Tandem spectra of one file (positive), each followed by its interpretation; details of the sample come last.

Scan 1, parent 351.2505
95.0834=32,
105.0722=36,
107.0854=28 <C8H11+>,
119.0882=27,
121.0986=28,
131.0853=28 <C10H11+>,
133.1005=55 <C10H13+>,
135.1153=41 <C10H15+>,
143.0878=34,
145.1011=39 <C11H13+>,
147.1167=62 <C11H15+>,
149.1317=100 <C11H17+>,
157.1052=41,
159.1184=66,
161.1313=35 <C12H17+ (loss of C9H18O4)>,
171.1193=43,
173.0974=25,
173.1334=47 <C13H17+ (loss of C8H18O4)>,
177.1239=23,
185.1295=36,
187.1120=35 <C13H15O+ (loss of C8H20O3)>,
197.1328=48,
199.1506=24,
211.1426=24,
215.1418=33,
223.1470=24,
227.1777=30,
233.1538=23 <C15H21O2+ (loss of C6H14O2)>,
251.1642=32 <C15H23O3+ (loss of C6H12O)>,
253.1937=42 <C19H25+ (loss of C2H10O4)>,
255.2094=40 <C19H27+ (loss of C2H8O4)>,
279.2094=54 <C21H27+ (loss of H8O4)>,
289.2202=24,
297.2218=59 <C21H29O+ (loss of 3 H2O)>,
315.2293=49 <C21H31O2+ (loss of 2 H2O)>,
333.2392=74 <C21H33O3+ (loss of H2O)>
Annotation: Likely formula C21H34O4 ([M+H]+, ion C21H35O4+). Class: Steroids and steroid derivatives. tR 3.8 min.
Structure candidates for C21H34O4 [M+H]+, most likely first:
3alpha,20alpha,21-Trihydroxy-5beta-pregnane-11-one, CC12CC(=O)C3C(CCC4CC(O)CCC43C)C1CCC2C(O)CO: 0.15
Pregnanetriolone, CC(O)C1(O)CCC2C3CCC4CC(O)CCC4(C)C3C(=O)CC21C: 0.07
none of these: 0.78

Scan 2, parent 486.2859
105.0717=9,
119.0840=9,
121.1003=10 <C9H13+>,
126.0218=32 <C2H8NO3S+>,
135.1166=10 <C10H15+>,
147.1174=13 <C11H15+>,
149.1313=15 <C11H17+>,
150.1345=10,
159.1177=11,
161.1328=21 <C12H17+>,
173.1286=10,
175.1497=20,
187.1482=19 <C14H19+>,
197.1318=15 <C15H17+>,
199.1493=10,
201.1617=17,
202.1687=11,
215.1413=32 <C15H19O+>,
215.1785=40 <C16H23+>,
216.1826=12,
217.1576=10 <C15H21O+>,
225.1578=9,
229.1583=13 <C16H21O+>,
231.1725=9 <C16H23O+>,
243.1763=11 <C14H27OS+>,
281.2243=11,
283.2391=99,
284.2429=20,
288.1277=19 <C13H22NO4S+ (loss of C12H22O2)>,
307.2405=44 <C23H31+ (loss of C2H13NO6S)>,
325.2504=75 <C23H33O+ (loss of C2H11NO5S)>,
326.2550=23,
368.1928=9,
450.2672=100 <C25H40NO4S+ (loss of 2 H2O)>,
451.2656=22,
452.2752=10
Annotation: The ion is C25H44NO6S+. Class: Steroids and steroid derivatives. tR 4.3 min.

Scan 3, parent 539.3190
95.0853=13,
121.1030=23,
135.1159=21 <C10H15+>,
141.0165=38,
148.0075=12,
149.1308=29,
159.0282=12 <C6H7O5+>,
161.1299=16,
163.1491=43,
167.1054=11 <C10H15O2+>,
175.1495=22,
177.1567=12,
181.1213=26 <C11H17O2+>,
184.0732=23,
189.1637=23 <C14H21+>,
191.1467=12,
195.1376=32 <C12H19O2+>,
199.1488=21 <C15H19+>,
201.1616=11,
203.1803=22 <C15H23+>,
213.1626=11,
215.1774=13 <C16H23+>,
217.1576=11 <C15H21O+>,
217.1949=14 <C16H25+>,
235.1682=28 <C15H23O2+>,
249.1844=15 <C16H25O2+>,
285.2552=45 <C21H33+>,
286.2614=13,
309.2557=76 <C23H33+>,
310.2601=26,
327.2682=56 <C23H35O+>,
328.2584=20,
343.2664=38,
344.2610=14,
345.2798=100 <C23H37O2+ (loss of C6H10O7)>,
346.2770=25
Annotation: Level 3: related to the [M+H-H2O]+ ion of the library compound, CC(CC(=O)O)C1CCC2C3C(O)CC4CC(OC5OC(C(=O)O)C(O)C(O)C5O)CCC4(C)C3CCC12C, with +H2 (+2.0157 Da). That gives C29H47O9+. The link is tentative. tR 5.2 min.

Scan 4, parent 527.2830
95.0874=8,
107.0855=5 <C8H11+>,
121.0916=5,
141.0194=10,
147.1182=6,
147.9951=6,
148.1175=5,
149.1344=10,
159.1169=5 <C12H15+>,
161.1317=5 <C12H17+>,
163.1084=5,
173.1309=8 <C13H17+>,
177.1276=6 <C12H17O+>,
189.1314=8,
197.1293=6,
211.1431=5,
225.1571=7,
239.1724=5,
251.1803=5 <C19H23+>,
253.1872=7,
255.2087=9 <C19H27+>,
279.2122=14 <C21H27+>,
285.2155=7,
289.2114=9,
297.2221=26 <C21H29O+>,
298.2007=6,
298.2269=5,
313.2086=5,
315.2337=27,
316.2305=11,
331.2175=6,
333.2419=100 <C21H33O3+ (loss of C6H10O7)>,
334.2441=25,
351.2388=13 <C17H35O7+ (loss of C10H8O3)>,
458.2346=5,
476.2473=10
Annotation: The ion is C27H43O10+. tR 3.9 min.
Structure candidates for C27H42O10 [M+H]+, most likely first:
CC12CC(=O)C3C(CCC4CC(OC5OC(C(=O)O)C(O)C(O)C5O)CCC43C)C1CCC2C(O)CO: 0.22
CC12CCC(O)CC1CCC1C2CCC2(C)C1CCC2(O)C(=O)COC1OC(C(=O)O)C(O)C(O)C1O: 0.05
none of these: 0.73

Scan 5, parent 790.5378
95.0860=6 <C7H11+>,
117.0714=9,
131.0824=4,
146.9817=14,
147.1206=5,
158.9538=5,
164.0113=4 <C4H7NO4P+>,
184.0722=100 <C5H15NO4P+>,
185.0710=5,
200.9490=7,
216.9189=5,
226.9567=9,
265.2538=4 <C18H33O+>,
308.2913=6,
310.9265=10,
339.2871=12 <C21H39O3+>,
340.2906=5,
385.2660=5,
386.2743=5,
605.4642=5,
607.4451=6,
614.4735=5,
647.4924=7,
648.5003=5 <C42H66NO4+ (loss of C3H11O4P)>,
649.5197=45 <C43H69O4+ (loss of C2H8NO4P)>,
650.4656=7,
650.5285=24 <C39H73NO4P+ (loss of C6H4O4)>,
651.5318=7
Annotation: The ion is C45H77NO8P+. Class: Glycerophospholipids. tR 8.9 min.

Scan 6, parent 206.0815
103.0546=100 <C8H7+ (loss of C3H5NO3)>,
104.0581=13,
131.0497=85 <C9H7O+ (loss of C2H5NO2)>,
132.0553=9
Annotation: The ion is C11H12NO3+. Class: Cinnamic acids and derivatives. tR 3.2 min.

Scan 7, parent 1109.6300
283.2399=5 <C21H31+>,
325.2511=15 <C23H33O+>,
343.2613=100 <C23H35O2+>,
344.2634=20,
361.2732=50 <C23H37O3+>,
362.2754=17,
379.2837=10,
464.2853=7,
501.2834=21 <C29H41O7+>,
502.2925=6,
519.2946=13 <C29H43O8+>,
537.3038=51,
538.3091=17,
555.3103=6,
577.2966=4
Annotation: [2M+H]+ of C29H46O10; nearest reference CC(CC(=O)O)C1CCC2C3C(O)CC4CC(OC5OC(C(=O)O)C(O)C(O)C5O)CCC4(C)C3CCC12C, or a close isomer. tR 4.8 min.

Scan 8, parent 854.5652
146.9795=12,
184.0733=100 <C5H15NO4P+>,
185.0780=5,
200.9501=12,
226.9505=14,
310.9285=4,
378.9141=5,
669.4855=10,
670.4854=9,
852.5325=5,
854.5676=5 <C50H81NO8P+ precursor>
Annotation: Likely formula C50H80NO8P ([M+H]+, ion C50H81NO8P+). Class: Glycerophospholipids. tR 9.0 min.

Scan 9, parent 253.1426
109.0655=29 <C7H9O+ (loss of C7H12O3)>,
151.0758=59 <C9H11O2+ (loss of C5H10O2)>,
152.0800=5,
165.1280=14 <C11H17O+ (loss of C3H4O3)>,
193.1219=100 <C12H17O2+ (loss of C2H4O2)>,
194.1253=15
Annotation: Likely formula C14H20O4 ([M+H]+, ion C14H21O4+). tR 4.9 min.

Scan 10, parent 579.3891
97.0650=8 <C6H9O+>,
109.1004=8 <C8H13+>,
121.1017=5 <C9H13+>,
125.0626=5,
131.0838=5,
133.1057=5,
159.1161=13 <C12H15+>,
161.1345=7,
163.1117=6 <C11H15O+>,
173.1323=10 <C13H17+>,
175.1129=7,
177.1259=29 <C12H17O+>,
184.0743=6,
187.1532=6,
191.1779=6 <C14H23+>,
201.1581=5,
203.1445=5,
203.1820=8,
205.1955=11 <C15H25+>,
215.1405=8,
217.1583=5 <C15H21O+>,
229.1518=7,
255.1752=7 <C18H23O+>,
269.1906=37 <C19H25O+>,
270.1895=10,
271.2083=9,
325.2500=6 <C23H33O+>,
363.2958=8,
381.3129=99 <C27H41O+ (loss of C6H14O7)>,
382.3176=32,
399.3236=28 <C27H43O2+ (loss of C6H12O6)>,
400.3317=10,
417.3336=100 <C27H45O3+ (loss of C6H10O5)>,
418.2838=7,
418.3387=31,
419.3389=7
Annotation: Likely formula C33H54O8 ([M+H]+, ion C33H55O8+). Class: Steroids and steroid derivatives. tR 5.3 min.

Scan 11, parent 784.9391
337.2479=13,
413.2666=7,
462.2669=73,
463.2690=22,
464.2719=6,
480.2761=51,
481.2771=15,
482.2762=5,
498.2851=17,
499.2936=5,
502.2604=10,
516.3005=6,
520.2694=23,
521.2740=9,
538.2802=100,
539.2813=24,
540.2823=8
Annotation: Unknown. tR 4.2 min.

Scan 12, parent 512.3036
107.0840=14 <C8H11+>,
119.0830=13,
121.1010=11 <C9H13+>,
126.0225=100 <C2H8NO3S+>,
131.0845=10 <C10H11+>,
133.1024=17,
145.1010=31 <C11H13+>,
147.1165=22 <C11H15+>,
148.0042=32,
157.1002=16 <C12H13+>,
159.1177=27 <C12H15+>,
161.1325=17 <C12H17+>,
171.1189=14 <C10H19S+>,
173.1308=12 <C13H17+>,
175.1482=15 <C13H19+>,
185.1301=13,
187.1508=14 <C11H23S+>,
189.1653=10 <C11H25S+>,
199.1482=21 <C15H19+>,
201.1628=26 <C15H21+>,
208.0653=18,
209.1331=10 <C16H17+>,
211.1488=12 <C16H19+>,
213.1611=25,
215.1780=19 <C16H23+>,
222.0787=17 <C8H16NO4S+>,
223.1475=11 <C17H19+>,
225.1649=15 <C17H21+>,
227.1478=12,
227.1797=17 <C17H23+>,
241.1606=14 <C14H25OS+>,
255.2104=13 <C19H27+>,
337.2467=12,
351.2652=12 <C25H35O+ (loss of C2H11NO5S)>,
476.2774=14,
486.2618=16
Annotation: The ion is C27H46NO6S+. Class: Steroids and steroid derivatives. tR 4.5 min.

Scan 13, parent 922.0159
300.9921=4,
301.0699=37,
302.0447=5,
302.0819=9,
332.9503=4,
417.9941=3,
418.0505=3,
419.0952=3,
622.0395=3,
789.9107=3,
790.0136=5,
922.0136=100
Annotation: No annotation. tR 2.7 min.

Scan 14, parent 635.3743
457.2873=7,
459.3413=100 <C27H48NaO4+ (loss of C6H8O6)>,
460.3498=30,
461.3497=7 <C25H49O7+ (loss of C8H7NaO3)>,
635.3774=27 <C33H56NaO10+ precursor>
Annotation: Likely formula C33H56O10 ([M+Na]+, ion C33H56NaO10+). Class: Steroids and steroid derivatives. tR 5.1 min.
Structure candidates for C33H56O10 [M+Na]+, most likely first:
cholestane-3,7,12,25-tetrol-3-glucuronide, CC(CCCC(C)(C)O)C1CCC2C3C(O)CC4CC(OC5OC(C(=O)O)C(O)C(O)C5O)CCC4(C)C3CC(O)C12C: 0.17
CC(C)CC(CC(C)C1CCC2C3C(O)CC4CC(O)CCC4(C)C3CC(O)C12C)OC1OC(C(=O)O)C(O)C(O)C1O: 0.03
none of these: 0.80

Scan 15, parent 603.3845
144.0671=5,
163.0006=11 <C6H4NaO4+>,
181.0048=5,
184.0712=27,
198.9763=19,
199.0206=100 <C6H8NaO6+>,
200.0191=8,
217.0330=35,
509.2033=8,
603.3821=18 <C33H56NaO8+ precursor>
Annotation: Likely formula C33H56O8 ([M+Na]+, ion C33H56NaO8+). Class: Steroids and steroid derivatives. tR 6.2 min.

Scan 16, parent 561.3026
181.0108=8 <C6H6NaO5+>,
199.0204=100 <C6H8NaO6+>,
200.0229=8,
383.2529=6,
385.2679=16 <C23H38NaO3+ (loss of C6H8O6)>,
386.2742=5,
561.2987=13 <C29H46NaO9+ precursor>
Annotation: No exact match. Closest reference: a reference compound, CC(CC(=O)O)C1CCC2C3C(O)CC4CC(OC5OC(C(=O)O)C(O)C(O)C5O)CCC4(C)C3CCC12C ([M+Na]+ 577.2983), shifted by -15.9949 (-O). So [M+Na]+ of C29H46O9. Treat the relationship as a lead only. tR 5.2 min.

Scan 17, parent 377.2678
119.0873=18,
131.0834=18,
133.1007=19 <C10H13+>,
135.0797=18 <C9H11O+>,
135.1178=17,
145.1046=28,
147.1171=19 <C11H15+>,
149.1351=20,
159.1154=30 <C12H15+>,
161.1344=16,
171.1195=20,
175.1473=16 <C13H19+>,
185.1334=34 <C14H17+ (loss of C9H20O4)>,
187.1501=20,
199.1509=16,
201.1321=26,
215.1397=22,
225.1646=26,
227.1769=21,
241.1628=34,
255.2096=27 <C19H27+ (loss of C4H10O4)>,
265.1960=28 <C20H25+ (loss of C3H12O4)>,
281.1911=20 <C20H25O+ (loss of C3H12O3)>,
281.2256=37 <C21H29+ (loss of C2H8O4)>,
283.2060=47 <C20H27O+ (loss of C3H10O3)>,
283.2411=26 <C21H31+ (loss of C2H6O4)>,
295.2413=41 <C22H31+ (loss of CH6O4)>,
299.2362=25 <C21H31O+ (loss of C2H6O3)>,
305.2273=37 <C23H29+ (loss of H8O4)>,
313.2503=39 <C22H33O+ (loss of CH2O2 + H2O)>,
323.2357=100 <C23H31O+ (loss of 3 H2O)>,
331.2617=37 <C22H35O2+ (loss of CH2O2)>,
341.2489=45 <C23H33O2+ (loss of 2 H2O)>,
342.2492=19,
359.2540=86,
360.2596=19
Annotation: The ion is C23H37O4+. tR 5.0 min.

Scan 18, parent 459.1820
121.1035=4,
126.0218=63 <C2H8NO3S+>,
127.0255=4,
128.0159=6 <C5H6NOS+>,
163.1495=15,
180.1762=17,
181.1590=6 <C12H21O+>,
209.1522=9 <C13H21O2+>,
226.1822=15,
245.1800=7,
252.1946=8 <C15H26NO2+>,
270.2019=8,
288.1611=36 <C14H26NO3S+ (loss of C3H9NO5S)>,
289.1662=6,
306.1735=18 <C14H28NO4S+ (loss of C3H7NO4S)>,
316.1557=100 <C15H26NO4S+ (loss of C2H9NO4S)>,
317.1597=20,
318.1546=8,
334.1675=19 <C15H28NO5S+ (loss of C2H7NO3S)>
Annotation: Likely formula C17H34N2O8S2 ([M+H]+, ion C17H35N2O8S2+). tR 3.2 min.
Structure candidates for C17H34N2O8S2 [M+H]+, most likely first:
O=C(CCCCCCCCCCCC(=O)NCCS(=O)(=O)O)NCCS(=O)(=O)O (in silico): 0.20
none of these: 0.80

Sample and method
Source given for the study: animalia
Mass spectrometer: maXis
Preparation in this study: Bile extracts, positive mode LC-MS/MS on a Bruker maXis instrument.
Method: positive mode LC-MS/MS, maXis
Material: bile
Dataset: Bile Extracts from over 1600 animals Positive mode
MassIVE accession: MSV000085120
